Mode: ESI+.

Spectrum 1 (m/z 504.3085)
high, over 30%:
339.288,363.291 [C23H39O3+],364.295
mid, 10 to 30%:
184.075 [C5H15NO4P+],332.294
low, up to 10%:
81.073,93.071 [C7H9+],95.085,98.983,104.108 [C5H14NO+],120.965,135.117 [C10H15+],164.011 [C4H7NO4P+],173.023 [C3H10O6P+],223.068,251.070 [C9H16O6P+],333.295,365.276,459.250
What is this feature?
Ion formula C25H47NO7P+; adduct and structure open. Class: Glycerophospholipids. (p = 1.00). RT 7.0 min.

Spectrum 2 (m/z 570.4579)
high, over 30%:
89.061,133.087 [C6H13O3+],177.113 [C8H17O4+],371.229 [C16H35O9+]
mid, 10 to 30%:
221.141,372.233
low, up to 10%:
134.091,327.208,335.167,336.169,570.459 [C29H64NO9+ (precursor)]
Which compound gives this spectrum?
Ion C29H64NO9+, likely [M+NH4]+ of C29H60O9; structure open. (p = 0.94). RT 8.1 min.
Candidates for C29H60O9 [M+NH4]+, with the chance of each: 0.26 CCCCCCCCCCCC(C)OCCOCCOCCOCCOCCOCCOCCOCCO; 0.14 CCCCCCCCCCCCCOCCOCCOCCOCCOCCOCCOCCOCCO; 0.04 CCCCCCCCCCC(CC)OCCOCCOCCOCCOCCOCCOCCOCCO (in silico); 0.03 CCCCCCC(CCCCCC)OCCOCCOCCOCCOCCOCCOCCOCCO (in silico); 0.53 not listed

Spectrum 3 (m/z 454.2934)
high, over 30%:
313.274
mid, 10 to 30%:
282.281 [C18H36NO+],314.278
low, up to 10%:
95.087,155.010,239.237,283.284,315.277,451.228,452.235
Identity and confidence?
lysophosphatidylethanolamine; LPE 16:0; C21H44NO7P; [M+H]+. Branching and the place of the chain on the backbone are not determined. RT 7.0 min.

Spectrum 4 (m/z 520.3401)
high, over 30%:
184.074 [C5H15NO4P+]
mid, 10 to 30%:
104.108 [C5H14NO+],520.340 [C26H51NO7P+ (precursor)]
low, up to 10%:
86.098,125.000 [C2H6O4P+],185.077,258.110,337.274,502.330
Best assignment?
lysophosphatidylcholine; LPC 18:2; C26H50NO7P; [M+H]+. RT 6.8 min.

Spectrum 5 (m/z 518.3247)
high, over 30%:
184.074 [C5H15NO4P+]
mid, 10 to 30%:
104.108 [C5H14NO+],518.327 [C26H49NO7P+ (precursor)]
low, up to 10%:
86.098,125.000 [C2H6O4P+],185.075,258.108,335.257,336.262,447.173,500.311
Identity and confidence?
Level 3: LPC 18:3 | C26H48NO7P | [M+H]+. The chain is known only by its carbons and double bonds. RT 6.5 min.

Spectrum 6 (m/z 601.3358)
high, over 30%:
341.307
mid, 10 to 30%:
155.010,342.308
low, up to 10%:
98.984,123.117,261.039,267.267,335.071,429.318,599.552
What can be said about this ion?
No annotation. RT 7.4 min.

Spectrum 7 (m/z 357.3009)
high, over 30%:
93.071 [C7H9+],95.087 [C7H11+],107.087,109.103 [C8H13+],121.102 [C9H13+],135.118 [C10H15+],149.132,163.150 [C12H19+],247.242,265.252,339.289
mid, 10 to 30%:
81.071,83.087,97.066 [C6H9O+],97.104,111.116,123.118 [C9H15+],137.134 [C10H17+],153.127,165.164 [C12H21+],177.162,191.178,248.247,266.256,341.214
low, up to 10%:
79.055,82.077,111.082 [C7H11O+],122.104,125.095,125.132,139.113 [C9H15O+],151.149 [C11H19+],201.091,340.293,355.284
What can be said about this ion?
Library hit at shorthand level: MG 18:1 | C21H40O4 | [M+H]+. The chain is known only by its carbons and double bonds. RT 8.6 min.

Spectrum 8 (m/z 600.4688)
high, over 30%:
133.085,270.316 [C18H40N+]
mid, 10 to 30%:
89.061 [C4H9O2+],177.115,271.320
low, up to 10%:
178.118,213.223 [C14H29O+],221.145,257.249 [C16H33O2+],332.238,341.311,415.257 [C18H39O10+],558.007,583.458,584.449,600.462
Annotation?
Ion formula C30H66NO10+; adduct and structure open. Class: Organooxygen compounds. (p = 0.98). RT 7.8 min.

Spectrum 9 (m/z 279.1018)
high, over 30%:
167.086 [C13H11+],177.071 [C14H9+],178.078 [C14H10+•],195.081 [C14H11O+ loss of C4H4O2],223.076 [C15H11O2+ loss of C3H4O]
mid, 10 to 30%:
152.062,165.072 [C13H9+],166.079 [C13H10+•],168.089,179.085,194.074 [C14H10O+•],205.074
low, up to 10%:
81.071,95.088,105.034 [C7H5O+],117.033 [C8H5O+],145.028,149.026,164.980,176.066,180.087,188.928,196.083,206.071,224.078,233.062
What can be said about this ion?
Ion formula C18H15O3+; adduct and structure open. (p = 1.00). RT 7.0 min.
Candidates for C18H14O3 [M+H]+, with the chance of each: 0.29 2-ethoxy-3-phenylnaphthalene-1,4-dione, CCOC1=C(c2ccccc2)C(=O)c2ccccc2C1=O; 0.71 not listed

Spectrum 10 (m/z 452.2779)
high, over 30%:
311.259
mid, 10 to 30%:
164.986,280.264 [C18H34NO+],312.262
low, up to 10%:
79.056,83.088,95.087 [C7H11+],121.102,135.120,155.013,237.220,281.269,333.172
Which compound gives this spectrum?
Level 3: LPE 16:1 | C21H42NO7P | [M+H]+. Double-bond position and branching are not determined. RT 6.6 min.

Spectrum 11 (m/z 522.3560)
high, over 30%:
184.074 [C5H15NO4P+]
mid, 10 to 30%:
104.108 [C5H14NO+],522.356 [C26H53NO7P+ (precursor)]
low, up to 10%:
86.098,125.000 [C2H6O4P+],185.077,258.110,339.290,504.344
Which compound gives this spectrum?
Level 3: LPC 18:1 | C26H52NO7P | [M+H]+. The chain is known only by its carbons and double bonds. RT 7.2 min.

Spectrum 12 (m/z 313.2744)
high, over 30%:
313.274 [C19H37O3+ (precursor)]
mid, 10 to 30%:
81.073,95.087 [C7H11+],257.248 [C16H33O2+ loss of C3H4O]
low, up to 10%:
97.102 [C7H13+],107.085,109.103 [C8H13+]
What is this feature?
Ion formula C19H37O3+; adduct and structure open. (p = 1.00). RT 8.5 min.
Candidates for C19H38O4 [M+H-H2O]+, with the chance of each: 0.09 2,4-dihydroxyheptadecyl acetate, CCCCCCCCCCCCCC(O)CC(O)COC(C)=O; 0.91 not listed

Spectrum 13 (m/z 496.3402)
high, over 30%:
184.074 [C5H15NO4P+]
mid, 10 to 30%:
104.108 [C5H14NO+],496.341 [C24H51NO7P+ (precursor)]
low, up to 10%:
86.098,125.001 [C2H6O4P+],185.077,258.111,313.274,478.329
Which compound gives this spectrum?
LPC 16:0, C24H50NO7P, [M+H]+; lysophosphatidylcholine by its class-specific fragments. The spectrum gives chain length, not branching or attachment site. RT 7.0 min.

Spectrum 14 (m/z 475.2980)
high, over 30%:
251.047 [C12H12O4P+],307.110 [C16H20O4P+],363.173
mid, 10 to 30%:
252.050,308.113,364.177
low, up to 10%:
147.119,269.057,309.116,325.122,365.182,419.236 [C24H36O4P+ loss of C4H8],420.236
Best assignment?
Ion C28H44O4P+, likely [M+H]+ of C28H43O4P; structure open. Class: Organic phosphoric acids and derivatives. (p = 0.90). RT 8.3 min.
Candidates for C28H43O4P [M+H]+, with the chance of each: 0.30 bis(2,4-ditert-butylphenyl) hydrogen phosphate, CC(C)(C)c1ccc(OP(=O)(O)Oc2ccc(C(C)(C)C)cc2C(C)(C)C)c(C(C)(C)C)c1; 0.07 bis(2,6-ditert-butylphenyl) hydrogen phosphate, CC(C)(C)c1cccc(C(C)(C)C)c1OP(=O)(O)Oc1c(C(C)(C)C)cccc1C(C)(C)C; 0.04 CC(C)(C)CC(C)(C)c1ccc(OP(=O)(O)Oc2ccc(C(C)(C)CC(C)(C)C)cc2)cc1; 0.03 bis(3,5-ditert-butylphenyl) hydrogen phosphate, CC(C)(C)c1cc(OP(=O)(O)Oc2cc(C(C)(C)C)cc(C(C)(C)C)c2)cc(C(C)(C)C)c1; 0.56 not listed

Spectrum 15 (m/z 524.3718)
high, over 30%:
184.074 [C5H15NO4P+]
mid, 10 to 30%:
104.108 [C5H14NO+],524.372 [C26H55NO7P+ (precursor)]
low, up to 10%:
86.098,125.000 [C2H6O4P+],185.076,258.110,341.307 [C21H41O3+],506.360
Best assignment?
Fragments are those of a lysophosphatidylcholine. Mass fits LPC 18:0, C26H54NO7P, as [M+H]+. The spectrum gives chain length, not branching or attachment site. RT 7.7 min.

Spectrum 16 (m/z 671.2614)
high, over 30%:
347.126 [C20H20NaO4+],491.185 [C30H28NaO5+]
mid, 10 to 30%:
283.960,348.131,473.171,578.223,622.029
low, up to 10%:
104.109,339.288,478.333,492.196,548.211,623.033
Best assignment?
Ion C40H40NaO8+, likely [2M+Na]+ of C20H20O4; structure open. Another ion of the same compound would help confirm this. (p = 0.90). RT 7.0 min.

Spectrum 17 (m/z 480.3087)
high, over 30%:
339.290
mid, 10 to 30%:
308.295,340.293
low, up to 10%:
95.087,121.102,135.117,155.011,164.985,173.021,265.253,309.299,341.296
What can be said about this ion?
LPE 18:1, C23H46NO7P, [M+H]+; lysophosphatidylethanolamine by its class-specific fragments. Double-bond position and branching are not determined. RT 7.1 min.

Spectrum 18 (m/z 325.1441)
high, over 30%:
167.086 [C13H11+],178.079 [C14H10+•],179.086 [C14H11+],195.081 [C14H11O+],205.066 [C15H9O+],223.075
mid, 10 to 30%:
129.069,168.089,177.071 [C14H9+],194.075 [C14H10O+•],196.084,224.080,233.059,251.105
low, up to 10%:
91.057,105.035,117.033,117.073,128.063,145.027,152.065,165.071 [C13H9+],166.078,180.089,184.075,192.093,205.101,206.068,233.096,234.065,240.101,251.072 [C16H11O3+ loss of C4H10O]
What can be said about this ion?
Ion C20H21O4+, likely [M+H]+ of C20H20O4; structure open. (p = 0.95). RT 7.1 min.
Candidates for C20H20O4 [M+H]+, with the chance of each: 0.34 diethyl (E)-2,3-diphenylbut-2-enedioate, CCOC(=O)C(=C(C(=O)OCC)c1ccccc1)c1ccccc1; 0.66 not listed

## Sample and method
Source given for the study: food metagenome
MS platform: maXis
Sample: extract: ethanol; material: Cream_heavy_fluid; method: C18 RP-UHPLC, positive mode, maXis Impact
Study: GFOP - Food - Plate8 normalLQ
MassIVE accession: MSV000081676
